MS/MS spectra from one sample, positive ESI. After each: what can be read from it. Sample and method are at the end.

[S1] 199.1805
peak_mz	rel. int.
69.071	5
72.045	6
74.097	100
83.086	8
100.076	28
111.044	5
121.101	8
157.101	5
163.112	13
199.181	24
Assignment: Ion C11H23N2O+, likely [M+H]+ of C11H22N2O; structure open. Class: Organic carbonic acids and derivatives. Observed at 420 s.
Fragment ions: 199.181 C11H23N2O+ precursor; 121.101 C9H13+ (loss of C2H10N2O); 100.076 C5H10NO+ (loss of C6H13N); 83.086 C6H11+; 74.097 C4H12N+; 72.045 C3H6NO+; 69.071 C5H9+
Candidates for C11H22N2O [M+H]+, with the chance of each: 3-cyclohexyl-1,1-diethylurea, CCN(CC)C(=O)NC1CCCCC1, p=27%; other, p=73%

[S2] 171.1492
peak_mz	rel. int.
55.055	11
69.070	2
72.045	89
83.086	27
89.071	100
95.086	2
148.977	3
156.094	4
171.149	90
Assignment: Ion C9H19N2O+, likely [M+H]+ of C9H18N2O; structure open. Observed at 422 s.
Fragment ions: 171.149 C9H19N2O+ precursor; 89.071 C3H9N2O+ (loss of C6H10); 83.086 C6H11+ (loss of C3H8N2O); 72.045 C3H6NO+ (loss of C6H13N); 55.055 C4H7+
Candidates for C9H18N2O [M+H]+, with the chance of each: 3-Cyclohexyl-1,1-dimethylurea, CN(C)C(=O)NC1CCCCC1, p=28%; other, p=72%

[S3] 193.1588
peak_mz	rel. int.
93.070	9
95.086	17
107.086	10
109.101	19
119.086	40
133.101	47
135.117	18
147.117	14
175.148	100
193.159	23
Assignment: Composition C13H21O+; not identified further. Observed at 425 s.
Fragment ions: 193.159 C13H21O+ precursor; 175.148 C13H19+ (loss of H2O); 147.117 C11H15+ (loss of C2H6O); 135.117 C10H15+ (loss of C3H6O); 133.101 C10H13+ (loss of C3H8O); 119.086 C9H11+ (loss of C4H10O); 109.101 C8H13+ (loss of C5H8O); 107.086 C8H11+ (loss of C5H10O); 95.086 C7H11+ (loss of C6H10O); 93.070 C7H9+

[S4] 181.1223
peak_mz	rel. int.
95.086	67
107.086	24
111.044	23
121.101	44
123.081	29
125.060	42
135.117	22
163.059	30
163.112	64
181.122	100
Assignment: Ion C11H17O2+, likely [M+H]+ of C11H16O2; structure open. Observed at 427 s.
Fragment ions: 181.122 C11H17O2+ precursor; 163.112 C11H15O+ (loss of H2O); 135.117 C10H15+ (loss of CH2O2); 125.060 C7H9O2+ (loss of C4H8); 123.081 C8H11O+ (loss of C3H6O); 121.101 C9H13+ (loss of C2H4O2); 111.044 C6H7O2+ (loss of C5H10); 107.086 C8H11+ (loss of C3H6O2); 95.086 C7H11+ (loss of C4H6O2)

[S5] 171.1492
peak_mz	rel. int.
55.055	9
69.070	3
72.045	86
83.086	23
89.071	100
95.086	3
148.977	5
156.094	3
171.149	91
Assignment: Ion C9H19N2O+, likely [M+H]+ of C9H18N2O; structure open. Observed at 428 s.
Fragment ions: 171.149 C9H19N2O+ precursor; 89.071 C3H9N2O+ (loss of C6H10); 83.086 C6H11+ (loss of C3H8N2O); 72.045 C3H6NO+ (loss of C6H13N); 55.055 C4H7+
Candidates for C9H18N2O [M+H]+, with the chance of each: 3-Cyclohexyl-1,1-dimethylurea, CN(C)C(=O)NC1CCCCC1, p=28%; other, p=72%

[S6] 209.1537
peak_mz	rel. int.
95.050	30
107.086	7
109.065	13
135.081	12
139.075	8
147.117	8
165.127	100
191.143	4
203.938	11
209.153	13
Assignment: Composition C13H21O2+; not identified further. Observed at 428 s.
Fragment ions: 209.153 C13H21O2+ precursor; 165.127 C11H17O+ (loss of C2H4O); 147.117 C11H15+ (loss of C2H6O2); 139.075 C8H11O2+ (loss of C5H10); 135.081 C9H11O+ (loss of C4H10O); 109.065 C7H9O+; 107.086 C8H11+; 95.050 C6H7O+

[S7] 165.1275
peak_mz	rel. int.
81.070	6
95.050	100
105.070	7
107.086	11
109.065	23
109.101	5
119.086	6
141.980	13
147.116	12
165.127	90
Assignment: Composition C11H17O+; not identified further. Observed at 428 s.
Fragment ions: 165.127 C11H17O+ precursor; 147.116 C11H15+ (loss of H2O); 119.086 C9H11+ (loss of C2H6O); 109.101 C8H13+ (loss of C3H4O); 109.065 C7H9O+ (loss of C4H8); 107.086 C8H11+ (loss of C3H6O); 105.070 C8H9+ (loss of C3H8O); 95.050 C6H7O+ (loss of C5H10); 81.070 C6H9+ (loss of C5H8O)

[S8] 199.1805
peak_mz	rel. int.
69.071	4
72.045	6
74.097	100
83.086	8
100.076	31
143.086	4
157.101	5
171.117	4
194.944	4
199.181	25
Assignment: Ion C11H23N2O+, likely [M+H]+ of C11H22N2O; structure open. Class: Organic carbonic acids and derivatives. Observed at 431 s.
Fragment ions: 199.181 C11H23N2O+ precursor; 100.076 C5H10NO+ (loss of C6H13N); 83.086 C6H11+; 74.097 C4H12N+; 72.045 C3H6NO+
Candidates for C11H22N2O [M+H]+, with the chance of each: 3-cyclohexyl-1,1-diethylurea, CCN(CC)C(=O)NC1CCCCC1, p=20%; other, p=80%

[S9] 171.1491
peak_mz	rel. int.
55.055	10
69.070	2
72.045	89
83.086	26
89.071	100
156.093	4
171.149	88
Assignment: Ion C9H19N2O+, likely [M+H]+ of C9H18N2O; structure open. Observed at 433 s.
Fragment ions: 171.149 C9H19N2O+ precursor; 89.071 C3H9N2O+ (loss of C6H10); 83.086 C6H11+ (loss of C3H8N2O); 72.045 C3H6NO+ (loss of C6H13N); 55.055 C4H7+
Candidates for C9H18N2O [M+H]+, with the chance of each: 3-Cyclohexyl-1,1-dimethylurea, CN(C)C(=O)NC1CCCCC1, p=28%; other, p=72%

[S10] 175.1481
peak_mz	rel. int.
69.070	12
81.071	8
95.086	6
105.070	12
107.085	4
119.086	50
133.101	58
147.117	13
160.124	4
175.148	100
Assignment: Composition C13H19+; not identified further. Observed at 433 s.
Fragment ions: 175.148 C13H19+ precursor; 147.117 C11H15+ (loss of C2H4); 133.101 C10H13+ (loss of C3H6); 119.086 C9H11+ (loss of C4H8); 107.085 C8H11+ (loss of C5H8); 105.070 C8H9+ (loss of C5H10); 95.086 C7H11+ (loss of C6H8); 81.071 C6H9+ (loss of C7H10); 69.070 C5H9+
Candidates for C13H20O [M+H-H2O]+, with the chance of each: 2,5,5-trimethyl-1,3,6,7-tetrahydronaphthalen-2-ol, CC1(O)CC=C2C(=CCCC2(C)C)C1, p=12%; CC1=CC2=CC(O)CC(C)(C)C2CC1 (in silico), p=3%; other, p=85%

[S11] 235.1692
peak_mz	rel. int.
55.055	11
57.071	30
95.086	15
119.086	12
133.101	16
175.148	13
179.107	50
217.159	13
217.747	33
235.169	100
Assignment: Ion C15H23O2+, likely [M+H]+ of C15H22O2; structure open. Observed at 435 s.
Fragment ions: 235.169 C15H23O2+ precursor; 217.159 C15H21O+ (loss of H2O); 179.107 C11H15O2+ (loss of C4H8); 175.148 C13H19+ (loss of C2H4O2); 133.101 C10H13+; 119.086 C9H11+; 95.086 C7H11+; 57.071 C4H9+; 55.055 C4H7+

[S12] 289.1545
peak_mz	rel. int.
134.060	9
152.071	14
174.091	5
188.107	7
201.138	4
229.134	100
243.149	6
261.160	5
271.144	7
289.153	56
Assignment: Unassigned. Observed at 437 s.

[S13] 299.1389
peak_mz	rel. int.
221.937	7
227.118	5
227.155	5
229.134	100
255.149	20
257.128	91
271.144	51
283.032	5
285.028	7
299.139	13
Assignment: Composition C17H19N2O3+; not identified further. Observed at 437 s.
Fragment ions: 299.139 C17H19N2O3+ precursor; 257.128 C15H17N2O2+ (loss of C2H2O); 229.134 C14H17N2O+ (loss of C3H2O2); 227.155 C15H19N2+ (loss of C2O3); 227.118 C14H15N2O+ (loss of C3H4O2)

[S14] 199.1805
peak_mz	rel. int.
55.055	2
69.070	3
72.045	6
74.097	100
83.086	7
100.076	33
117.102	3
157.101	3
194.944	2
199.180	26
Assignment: Ion C11H23N2O+, likely [M+H]+ of C11H22N2O; structure open. Observed at 437 s.
Fragment ions: 199.180 C11H23N2O+ precursor; 100.076 C5H10NO+ (loss of C6H13N); 83.086 C6H11+; 74.097 C4H12N+; 72.045 C3H6NO+
Candidates for C11H22N2O [M+H]+, with the chance of each: 3-cyclohexyl-1,1-diethylurea, CCN(CC)C(=O)NC1CCCCC1, p=20%; other, p=80%

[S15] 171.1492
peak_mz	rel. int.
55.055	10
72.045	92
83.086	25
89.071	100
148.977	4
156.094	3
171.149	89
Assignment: Ion C9H19N2O+, likely [M+H]+ of C9H18N2O; structure open. Observed at 438 s.
Fragment ions: 171.149 C9H19N2O+ precursor; 89.071 C3H9N2O+ (loss of C6H10); 83.086 C6H11+ (loss of C3H8N2O); 72.045 C3H6NO+ (loss of C6H13N); 55.055 C4H7+
Candidates for C9H18N2O [M+H]+, with the chance of each: 3-Cyclohexyl-1,1-dimethylurea, CN(C)C(=O)NC1CCCCC1, p=28%; other, p=72%

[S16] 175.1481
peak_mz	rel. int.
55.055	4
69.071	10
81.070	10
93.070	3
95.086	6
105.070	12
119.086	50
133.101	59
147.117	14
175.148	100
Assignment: Composition C13H19+; not identified further. Observed at 439 s.
Fragment ions: 175.148 C13H19+ precursor; 147.117 C11H15+ (loss of C2H4); 133.101 C10H13+ (loss of C3H6); 119.086 C9H11+ (loss of C4H8); 105.070 C8H9+ (loss of C5H10); 95.086 C7H11+ (loss of C6H8); 93.070 C7H9+ (loss of C6H10); 81.070 C6H9+ (loss of C7H10); 69.071 C5H9+; 55.055 C4H7+
Candidates for C13H20O [M+H-H2O]+, with the chance of each: 2,5,5-trimethyl-1,3,6,7-tetrahydronaphthalen-2-ol, CC1(O)CC=C2C(=CCCC2(C)C)C1, p=12%; CC1=CC2=CC(O)CC(C)(C)C2CC1 (in silico), p=3%; other, p=85%

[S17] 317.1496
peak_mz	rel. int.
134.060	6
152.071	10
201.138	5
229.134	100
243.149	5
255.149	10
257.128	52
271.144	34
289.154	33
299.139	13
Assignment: Ion C17H21N2O4+, likely [M+H]+ of C17H20N2O4; structure open. Observed at 442 s.
Fragment ions: 299.139 C17H19N2O3+ (loss of H2O); 289.154 C16H21N2O3+ (loss of CO); 271.144 C16H19N2O2+ (loss of CH2O2); 257.128 C15H17N2O2+ (loss of C2H4O2); 255.149 C16H19N2O+ (loss of CH2O3); 229.134 C14H17N2O+ (loss of C3H4O3); 201.138 C13H17N2+; 152.071 C8H10NO2+; 134.060 C8H8NO+
Candidates for C17H20N2O4 [M+H]+, with the chance of each: CCC1=C(C)C(=O)NC1=Cc1[nH]c(C=O)c(CCC(=O)O)c1C (in silico), p=11%; CCC1=C(C)C(=Cc2[nH]c(C=O)c(CCC(=O)O)c2C)NC1=O (in silico), p=5%; other, p=84%

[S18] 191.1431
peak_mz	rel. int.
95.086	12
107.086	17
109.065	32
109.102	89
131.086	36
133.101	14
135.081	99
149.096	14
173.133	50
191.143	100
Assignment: Composition C13H19O+; not identified further. Observed at 443 s.
Fragment ions: 191.143 C13H19O+ precursor; 173.133 C13H17+ (loss of H2O); 149.096 C10H13O+ (loss of C3H6); 135.081 C9H11O+ (loss of C4H8); 133.101 C10H13+ (loss of C3H6O); 131.086 C10H11+ (loss of C3H8O); 109.102 C8H13+ (loss of C5H6O); 109.065 C7H9O+ (loss of C6H10); 107.086 C8H11+ (loss of C5H8O); 95.086 C7H11+ (loss of C6H8O)

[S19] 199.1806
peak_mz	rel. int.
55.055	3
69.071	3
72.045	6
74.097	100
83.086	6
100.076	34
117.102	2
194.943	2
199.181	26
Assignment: Ion C11H23N2O+, likely [M+H]+ of C11H22N2O; structure open. Class: Organic carbonic acids and derivatives. Observed at 443 s.
Fragment ions: 199.181 C11H23N2O+ precursor; 100.076 C5H10NO+ (loss of C6H13N); 83.086 C6H11+; 74.097 C4H12N+; 72.045 C3H6NO+
Candidates for C11H22N2O [M+H]+, with the chance of each: 3-cyclohexyl-1,1-diethylurea, CCN(CC)C(=O)NC1CCCCC1, p=20%; other, p=80%

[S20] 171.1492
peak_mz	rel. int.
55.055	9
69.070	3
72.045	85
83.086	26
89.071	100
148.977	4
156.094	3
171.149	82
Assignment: Ion C9H19N2O+, likely [M+H]+ of C9H18N2O; structure open. Observed at 444 s.
Fragment ions: 171.149 C9H19N2O+ precursor; 89.071 C3H9N2O+ (loss of C6H10); 83.086 C6H11+ (loss of C3H8N2O); 72.045 C3H6NO+ (loss of C6H13N); 55.055 C4H7+
Candidates for C9H18N2O [M+H]+, with the chance of each: 3-Cyclohexyl-1,1-dimethylurea, CN(C)C(=O)NC1CCCCC1, p=28%; other, p=72%

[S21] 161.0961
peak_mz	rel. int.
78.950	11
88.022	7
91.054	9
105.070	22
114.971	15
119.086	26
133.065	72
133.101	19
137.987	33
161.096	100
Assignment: Composition C11H13O+; not identified further. Observed at 447 s.
Fragment ions: 161.096 C11H13O+ precursor; 133.101 C10H13+ (loss of CO); 133.065 C9H9O+ (loss of C2H4); 119.086 C9H11+ (loss of C2H2O); 105.070 C8H9+ (loss of C3H4O); 91.054 C7H7+ (loss of C4H6O)

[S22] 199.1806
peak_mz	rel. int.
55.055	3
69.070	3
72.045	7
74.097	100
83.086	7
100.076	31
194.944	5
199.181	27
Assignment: Ion C11H23N2O+, likely [M+H]+ of C11H22N2O; structure open. Class: Organic carbonic acids and derivatives. Observed at 449 s.
Fragment ions: 199.181 C11H23N2O+ precursor; 100.076 C5H10NO+ (loss of C6H13N); 83.086 C6H11+; 74.097 C4H12N+; 72.045 C3H6NO+
Candidates for C11H22N2O [M+H]+, with the chance of each: 3-cyclohexyl-1,1-diethylurea, CCN(CC)C(=O)NC1CCCCC1, p=20%; other, p=80%

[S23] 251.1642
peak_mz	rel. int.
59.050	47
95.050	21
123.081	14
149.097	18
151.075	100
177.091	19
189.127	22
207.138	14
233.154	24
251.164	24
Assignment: Composition C15H23O3+; not identified further. Observed at 449 s.
Fragment ions: 251.164 C15H23O3+ precursor; 233.154 C15H21O2+ (loss of H2O); 207.138 C13H19O2+ (loss of C2H4O); 177.091 C11H13O2+ (loss of C4H10O); 151.075 C9H11O2+; 149.097 C10H13O+; 123.081 C8H11O+; 95.050 C6H7O+; 59.050 C3H7O+

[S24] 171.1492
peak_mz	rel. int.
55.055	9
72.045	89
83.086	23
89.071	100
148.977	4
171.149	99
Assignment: Ion C9H19N2O+, likely [M+H]+ of C9H18N2O; structure open. Observed at 449 s.
Fragment ions: 171.149 C9H19N2O+ precursor; 89.071 C3H9N2O+ (loss of C6H10); 83.086 C6H11+ (loss of C3H8N2O); 72.045 C3H6NO+ (loss of C6H13N); 55.055 C4H7+
Candidates for C9H18N2O [M+H]+, with the chance of each: 3-Cyclohexyl-1,1-dimethylurea, CN(C)C(=O)NC1CCCCC1, p=28%; other, p=72%

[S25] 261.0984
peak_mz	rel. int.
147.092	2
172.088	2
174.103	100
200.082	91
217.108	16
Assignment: Ion C12H13N4O3+, likely [M+H]+ of C12H12N4O3; structure open. Observed at 452 s.
Fragment ions: 217.108 C11H13N4O+ (loss of CO2); 200.082 C11H10N3O+ (loss of CH3NO2); 174.103 C10H12N3+ (loss of C2HNO3)

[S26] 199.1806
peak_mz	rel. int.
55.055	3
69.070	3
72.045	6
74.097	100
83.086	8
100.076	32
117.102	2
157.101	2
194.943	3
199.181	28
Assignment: Ion C11H23N2O+, likely [M+H]+ of C11H22N2O; structure open. Class: Organic carbonic acids and derivatives. Observed at 454 s.
Fragment ions: 199.181 C11H23N2O+ precursor; 100.076 C5H10NO+ (loss of C6H13N); 83.086 C6H11+; 74.097 C4H12N+; 72.045 C3H6NO+
Candidates for C11H22N2O [M+H]+, with the chance of each: 3-cyclohexyl-1,1-diethylurea, CCN(CC)C(=O)NC1CCCCC1, p=20%; other, p=80%

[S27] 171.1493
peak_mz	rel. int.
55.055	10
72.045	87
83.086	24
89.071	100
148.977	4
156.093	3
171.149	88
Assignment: Ion C9H19N2O+, likely [M+H]+ of C9H18N2O; structure open. Observed at 455 s.
Fragment ions: 171.149 C9H19N2O+ precursor; 89.071 C3H9N2O+ (loss of C6H10); 83.086 C6H11+ (loss of C3H8N2O); 72.045 C3H6NO+ (loss of C6H13N); 55.055 C4H7+
Candidates for C9H18N2O [M+H]+, with the chance of each: 3-Cyclohexyl-1,1-dimethylurea, CN(C)C(=O)NC1CCCCC1, p=28%; other, p=72%

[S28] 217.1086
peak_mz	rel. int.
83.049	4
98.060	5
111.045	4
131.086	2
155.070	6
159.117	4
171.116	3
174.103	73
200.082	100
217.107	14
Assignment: Composition C11H13N4O+; not identified further. Observed at 455 s.
Fragment ions: 217.107 C11H13N4O+ precursor; 200.082 C11H10N3O+ (loss of NH3); 174.103 C10H12N3+ (loss of HNCO); 98.060 C5H8NO+; 83.049 C5H7O+

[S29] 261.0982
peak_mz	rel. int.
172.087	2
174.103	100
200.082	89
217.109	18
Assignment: Ion C12H13N4O3+, likely [M+H]+ of C12H12N4O3; structure open. Observed at 458 s.
Fragment ions: 217.109 C11H13N4O+ (loss of CO2); 200.082 C11H10N3O+ (loss of CH3NO2); 174.103 C10H12N3+ (loss of C2HNO3)

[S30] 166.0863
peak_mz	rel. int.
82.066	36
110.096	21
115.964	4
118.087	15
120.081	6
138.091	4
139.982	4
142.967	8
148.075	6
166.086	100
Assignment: Composition C9H12NO2+; not identified further. Observed at 459 s.
Fragment ions: 166.086 C9H12NO2+ precursor; 148.075 C9H10NO+ (loss of H2O); 138.091 C8H12NO+ (loss of CO); 120.081 C8H10N+ (loss of CH2O2); 110.096 C7H12N+ (loss of C2O2); 82.066 C5H8N+ (loss of C4H4O2)

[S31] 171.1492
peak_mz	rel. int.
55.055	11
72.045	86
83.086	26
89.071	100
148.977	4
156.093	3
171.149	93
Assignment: Ion C9H19N2O+, likely [M+H]+ of C9H18N2O; structure open. Observed at 460 s.
Fragment ions: 171.149 C9H19N2O+ precursor; 89.071 C3H9N2O+ (loss of C6H10); 83.086 C6H11+ (loss of C3H8N2O); 72.045 C3H6NO+ (loss of C6H13N); 55.055 C4H7+
Candidates for C9H18N2O [M+H]+, with the chance of each: 3-Cyclohexyl-1,1-dimethylurea, CN(C)C(=O)NC1CCCCC1, p=28%; other, p=72%

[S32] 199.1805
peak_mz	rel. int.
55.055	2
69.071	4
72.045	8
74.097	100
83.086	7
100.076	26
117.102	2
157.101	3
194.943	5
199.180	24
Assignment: Ion C11H23N2O+, likely [M+H]+ of C11H22N2O; structure open. Class: Organic carbonic acids and derivatives. Observed at 460 s.
Fragment ions: 199.180 C11H23N2O+ precursor; 100.076 C5H10NO+ (loss of C6H13N); 83.086 C6H11+; 74.097 C4H12N+; 72.045 C3H6NO+
Candidates for C11H22N2O [M+H]+, with the chance of each: 3-cyclohexyl-1,1-diethylurea, CCN(CC)C(=O)NC1CCCCC1, p=20%; other, p=80%

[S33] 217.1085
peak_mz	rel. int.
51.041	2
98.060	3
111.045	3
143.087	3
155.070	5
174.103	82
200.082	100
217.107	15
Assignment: Ion C11H13N4O+, likely [M+H]+ of C11H12N4O; structure open. Observed at 461 s.
Fragment ions: 217.107 C11H13N4O+ precursor; 200.082 C11H10N3O+ (loss of NH3); 174.103 C10H12N3+ (loss of HNCO)

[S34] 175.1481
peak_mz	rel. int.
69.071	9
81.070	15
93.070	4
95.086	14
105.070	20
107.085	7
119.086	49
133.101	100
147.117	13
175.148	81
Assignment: Composition C13H19+; not identified further. Observed at 461 s.
Fragment ions: 175.148 C13H19+ precursor; 147.117 C11H15+ (loss of C2H4); 133.101 C10H13+ (loss of C3H6); 119.086 C9H11+ (loss of C4H8); 107.085 C8H11+ (loss of C5H8); 105.070 C8H9+ (loss of C5H10); 95.086 C7H11+ (loss of C6H8); 93.070 C7H9+ (loss of C6H10); 81.070 C6H9+ (loss of C7H10); 69.071 C5H9+
Candidates for C13H20O [M+H-H2O]+, with the chance of each: 2,5,5-trimethyl-1,3,6,7-tetrahydronaphthalen-2-ol, CC1(O)CC=C2C(=CCCC2(C)C)C1, p=12%; CC1=CC2=CC(O)CC(C)(C)C2CC1 (in silico), p=3%; other, p=85%

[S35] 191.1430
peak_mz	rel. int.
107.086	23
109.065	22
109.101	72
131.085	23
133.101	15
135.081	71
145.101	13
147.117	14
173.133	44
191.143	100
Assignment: Composition C13H19O+; not identified further. Observed at 461 s.
Fragment ions: 191.143 C13H19O+ precursor; 173.133 C13H17+ (loss of H2O); 147.117 C11H15+ (loss of C2H4O); 145.101 C11H13+ (loss of C2H6O); 135.081 C9H11O+ (loss of C4H8); 133.101 C10H13+ (loss of C3H6O); 131.085 C10H11+ (loss of C3H8O); 109.101 C8H13+ (loss of C5H6O); 109.065 C7H9O+ (loss of C6H10); 107.086 C8H11+ (loss of C5H8O)
Candidates for C13H18O [M+H]+, with the chance of each: 4-(2,6,6-trimethylcyclohex-2-en-1-ylidene)but-3-en-2-one, CC(=O)C=C=C1C(C)=CCCC1(C)C, p=21%; 4-(6,6-dimethyl-2-bicyclo[3.1.1]hept-2-enyl)but-3-en-2-one, CC(=O)C=CC1=CCC2CC1C2(C)C, p=8%; other, p=71%

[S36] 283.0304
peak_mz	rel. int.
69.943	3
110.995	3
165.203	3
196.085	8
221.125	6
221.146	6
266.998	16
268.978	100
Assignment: No confident match or formula. Observed at 462 s.

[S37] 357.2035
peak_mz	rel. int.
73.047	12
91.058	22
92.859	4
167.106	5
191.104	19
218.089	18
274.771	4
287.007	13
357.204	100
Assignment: No annotation. Observed at 463 s.

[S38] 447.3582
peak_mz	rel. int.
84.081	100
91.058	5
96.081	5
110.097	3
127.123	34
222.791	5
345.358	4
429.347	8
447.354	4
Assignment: Composition C27H47N2O3+; not identified further. Observed at 464 s.
Fragment ions: 127.123 C7H15N2+; 96.081 C6H10N+; 84.081 C5H10N+

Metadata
Organism or sample type: Synechococcus elongatus PCC 7942
Acquired on: Q Exactive HF
Sample metadata: extract: solid phase extraction; material: culture supernatant; setting: shaking flask culture
Title: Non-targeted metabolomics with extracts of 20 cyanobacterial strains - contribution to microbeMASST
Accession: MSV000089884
